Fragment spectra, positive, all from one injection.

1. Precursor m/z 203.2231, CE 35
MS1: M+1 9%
moz=112.113; rel=999,
moz=129.139; rel=541; label=C7H17N2+ (*CCCCNCCCN),
moz=84.081; rel=467; label=C5H10N+,
moz=58.066; rel=118; label=C3H8N+,
moz=72.081; rel=61; label=C4H10N+,
moz=203.224; rel=57; label=C10H27N4+ precursor,
moz=120.965; rel=34,
moz=70.065; rel=20; label=C4H8N+,
moz=173.803; rel=19,
moz=136.898; rel=17
Result: Spermine, C10H26N4, [M+H]+, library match (level 2). SMILES NCCCNCCCCNCCCN. RT = 346 s

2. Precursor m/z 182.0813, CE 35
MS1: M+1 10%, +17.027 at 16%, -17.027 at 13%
moz=136.076; rel=999; label=C8H10NO+ tyrosine immonium,
moz=91.055; rel=874; label=C7H7+ benzyl/tropylium,
moz=123.045; rel=547; label=C7H7O2+ loss of C2H5NO,
moz=119.050; rel=515; label=C8H7O+ loss of CH5NO2,
moz=95.050; rel=408; label=C6H7O+ (*c1ccc(O)cc1),
moz=165.055; rel=356; label=C9H9O3+ loss of NH3,
moz=147.045; rel=181; label=C9H7O2+ loss of H2O + NH3,
moz=107.050; rel=57; label=C7H7O+ hydroxybenzyl,
moz=182.082; rel=36; label=C9H12NO3+ precursor,
moz=118.066; rel=35; label=C8H8N+ loss of CH2O2 + H2O,
moz=103.055; rel=33; label=C8H7+ loss of CH5NO3,
moz=98.975; rel=33,
moz=116.986; rel=22,
moz=105.045; rel=19
Result: Putatively Tyrosine (C9H11NO3, [M+H]+): NC(Cc1ccc(O)cc1)C(=O)O. Belongs to Organic acids and derivatives > Carboxylic acids and derivatives. RT = 333 s

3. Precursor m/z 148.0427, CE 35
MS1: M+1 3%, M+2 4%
moz=74.006; rel=999; label=C2H4NS+ loss of C3H6O2,
moz=120.012; rel=292; label=C3H6NO2S+ loss of C2H4,
moz=148.043; rel=246; label=C5H10NO2S+ precursor,
moz=102.001; rel=149; label=C3H4NOS+ loss of C2H6O,
moz=88.040; rel=99; label=C3H6NO2+ loss of C2H4S,
moz=84.045; rel=71; label=C4H6NO+ loss of CH4OS,
moz=59.973; rel=61,
moz=118.906; rel=61,
moz=64.921; rel=58
Result: Ion formula C5H10NO2S+; adduct and structure open. Class: Carboxylic acids and derivatives. RT = 315 s

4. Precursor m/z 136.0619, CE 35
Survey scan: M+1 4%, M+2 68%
moz=136.062; rel=999; label=C5H6N5+ precursor,
moz=119.036; rel=231; label=C5H3N4+ loss of NH3,
moz=94.040; rel=63; label=C4H4N3+ loss of CH2N2,
moz=89.123; rel=49,
moz=109.018; rel=48,
moz=67.897; rel=48,
moz=83.952; rel=47,
moz=84.109; rel=45
Result: Ion formula C5H6N5+; adduct and structure open. RT = 299 s

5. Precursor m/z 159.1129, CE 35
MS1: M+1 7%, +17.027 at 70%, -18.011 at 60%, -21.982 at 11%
moz=58.065; rel=999; label=C3H8N+,
moz=159.113; rel=648; label=C7H15N2O2+ precursor,
moz=72.081; rel=620; label=C4H10N+ loss of C3H5NO2,
moz=141.102; rel=369; label=C7H13N2O+ loss of H2O,
moz=57.070; rel=121; label=C4H9+,
moz=85.065; rel=118; label=C5H9O+ loss of C2H6N2O,
moz=72.074; rel=95,
moz=156.949; rel=93,
moz=60.903; rel=91,
moz=72.045; rel=89; label=C3H6NO+ loss of C4H9NO,
moz=59.069; rel=89,
moz=114.092; rel=89; label=C6H12NO+ loss of CH3NO,
moz=139.934; rel=87
Result: Likely formula C7H14N2O2 ([M+H]+, ion C7H15N2O2+). RT = 311 s

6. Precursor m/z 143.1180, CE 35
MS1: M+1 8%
moz=143.119; rel=999; label=C7H15N2O+ precursor,
moz=98.097; rel=194; label=C6H12N+ loss of CH3NO,
moz=72.081; rel=60; label=C4H10N+ loss of C3H5NO,
moz=56.050; rel=60; label=C3H6N+ loss of C4H9NO,
moz=99.092; rel=47; label=C5H11N2+ loss of C2H4O,
moz=126.092; rel=45; label=C7H12NO+ loss of NH3,
moz=55.054; rel=43; label=C4H7+ loss of C3H8N2O,
moz=70.065; rel=38; label=C4H8N+ loss of C3H7NO,
moz=125.108; rel=37; label=C7H13N2+ loss of H2O,
moz=84.081; rel=17; label=C5H10N+ loss of C2H5NO,
moz=71.061; rel=12; label=C3H7N2+ loss of C4H8O,
moz=58.062; rel=11,
moz=141.182; rel=10
Result: Likely formula C7H14N2O ([M+H]+, ion C7H15N2O+). RT = 307 s

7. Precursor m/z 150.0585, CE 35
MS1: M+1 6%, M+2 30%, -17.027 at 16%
moz=61.011; rel=999; label=C2H5S+ loss of C3H7NO2,
moz=56.050; rel=701; label=C3H6N+ loss of C2H6O2S,
moz=104.053; rel=519; label=C4H10NS+ loss of CH2O2,
moz=133.032; rel=356; label=C5H9O2S+ loss of NH3,
moz=102.055; rel=174; label=C4H8NO2+ loss of CH4S,
moz=87.027; rel=125; label=C4H7S+ loss of CH5NO2,
moz=74.024; rel=81; label=C2H4NO2+ loss of C3H8S,
moz=74.060; rel=70; label=C3H8NO+ loss of C2H4OS,
moz=150.059; rel=66; label=C5H12NO2S+ precursor,
moz=84.045; rel=28; label=C4H6NO+ loss of CH6OS,
moz=85.029; rel=26; label=C4H5O2+ loss of CH7NS,
moz=70.066; rel=20,
moz=88.076; rel=14,
moz=91.055; rel=14
Result: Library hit: Methionine; C5H11NO2S; [M+H]+; CSCCC(N)C(=O)O. Class: Organic acids and derivatives / Carboxylic acids and derivatives. RT = 312 s

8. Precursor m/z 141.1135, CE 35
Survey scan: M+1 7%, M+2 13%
moz=141.114; rel=999; label=C6H13N4+ precursor,
moz=112.087; rel=595; label=C5H10N3+ loss of CH3N,
moz=85.076; rel=556; label=C4H9N2+ loss of C2H4N2,
moz=58.066; rel=260; label=C3H8N+ loss of C3H5N3,
moz=98.072; rel=165; label=C4H8N3+ loss of C2H5N,
moz=71.061; rel=60; label=C3H7N2+ loss of C3H6N2,
moz=107.115; rel=50
Result: C6H12N4, seen as [M+H]+. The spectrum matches Methenamine, C1N2CN3CN1CN(C2)C3 (MSI level 2). (Triazinanes). RT = 349 s

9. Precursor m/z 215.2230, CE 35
moz=70.066; rel=999; label=C4H8N+,
moz=84.081; rel=680; label=C5H10N+,
moz=112.113; rel=95; label=C7H14N+,
moz=127.123; rel=70; label=C7H15N2+ loss of C4H12N2,
moz=129.139; rel=60; label=C7H17N2+ loss of C4H10N2,
moz=141.139; rel=54; label=C8H17N2+ loss of C3H10N2,
moz=140.995; rel=49,
moz=215.224; rel=40; label=C11H27N4+ precursor,
moz=58.065; rel=37,
moz=98.097; rel=37,
moz=72.081; rel=34,
moz=110.097; rel=23,
moz=56.050; rel=22,
moz=201.897; rel=18
Result: Likely formula C11H26N4 ([M+H]+, ion C11H27N4+). Class: Organonitrogen compounds. RT = 330 s.
Possible structures for C11H26N4 [M+H]+ (probability): 1,4,8,12-tetrazacyclopentadecane, C1CNCCCNCCNCCCNC1 (0.17); 1,4,7,11-tetrazacyclopentadecane, C1CCNCCNCCNCCCNC1 (0.13); C=NCCCNCCCCNCCCN (0.13); CN1CCCNCCNCCCNCC1 (0.03); something else (0.54)

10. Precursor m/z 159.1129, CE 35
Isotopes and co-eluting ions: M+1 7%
moz=72.081; rel=999; label=C4H10N+ loss of C3H5NO2,
moz=142.087; rel=684; label=C7H12NO2+ loss of NH3,
moz=73.065; rel=270; label=C4H9O+ loss of C3H6N2O,
moz=55.055; rel=179; label=C4H7+,
moz=159.113; rel=150; label=C7H15N2O2+ precursor,
moz=100.040; rel=124; label=C4H6NO2+ loss of C3H9N,
moz=115.076; rel=40,
moz=72.045; rel=29,
moz=82.880; rel=20,
moz=57.013; rel=20,
moz=68.923; rel=18,
moz=147.048; rel=18,
moz=96.965; rel=16
Result: Likely formula C7H14N2O2 ([M+H]+, ion C7H15N2O2+). RT = 335 s

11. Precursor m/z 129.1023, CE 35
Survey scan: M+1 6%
moz=129.103; rel=999; label=C6H13N2O+ precursor,
moz=111.092; rel=290; label=C6H11N2+ loss of H2O,
moz=85.076; rel=115; label=C4H9N2+ loss of C2H4O,
moz=58.065; rel=64; label=C3H8N+ loss of C3H5NO,
moz=84.081; rel=39; label=C5H10N+ loss of CH3NO,
moz=66.064; rel=32,
moz=56.050; rel=28; label=C3H6N+ loss of C3H7NO,
moz=83.100; rel=24,
moz=102.972; rel=21
Result: Likely formula C6H12N2O ([M+H]+, ion C6H13N2O+). RT = 329 s.
Possible structures for C6H12N2O [M+H]+ (probability): 1-(1,4,5,6-tetrahydropyrimidin-2-yl)ethanol, CC(O)C1=NCCCN1 (0.11); something else (0.89)

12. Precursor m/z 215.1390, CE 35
moz=84.081; rel=999; label=C5H10N+,
moz=70.066; rel=974; label=C4H8N+,
moz=112.113; rel=147; label=C7H14N+,
moz=129.139; rel=111; label=C7H17N2+ loss of C3H2O3,
moz=215.140; rel=102; label=C10H19N2O3+ precursor,
moz=127.123; rel=91; label=C7H15N2+ loss of C3H4O3,
moz=140.995; rel=86,
moz=58.065; rel=63; label=C3H8N+,
moz=72.081; rel=46; label=C4H10N+,
moz=98.984; rel=42,
moz=98.097; rel=38,
moz=141.139; rel=32,
moz=110.097; rel=28,
moz=198.240; rel=28
Result: Likely formula C10H18N2O3 ([M+H]+, ion C10H19N2O3+). RT = 332 s

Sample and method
Organism: Vibrio cholerae
Instrument: Thermo Fusion Orbitrap
Material: bacterial cells
Method: hilic pos
Strain: N16961 background
Run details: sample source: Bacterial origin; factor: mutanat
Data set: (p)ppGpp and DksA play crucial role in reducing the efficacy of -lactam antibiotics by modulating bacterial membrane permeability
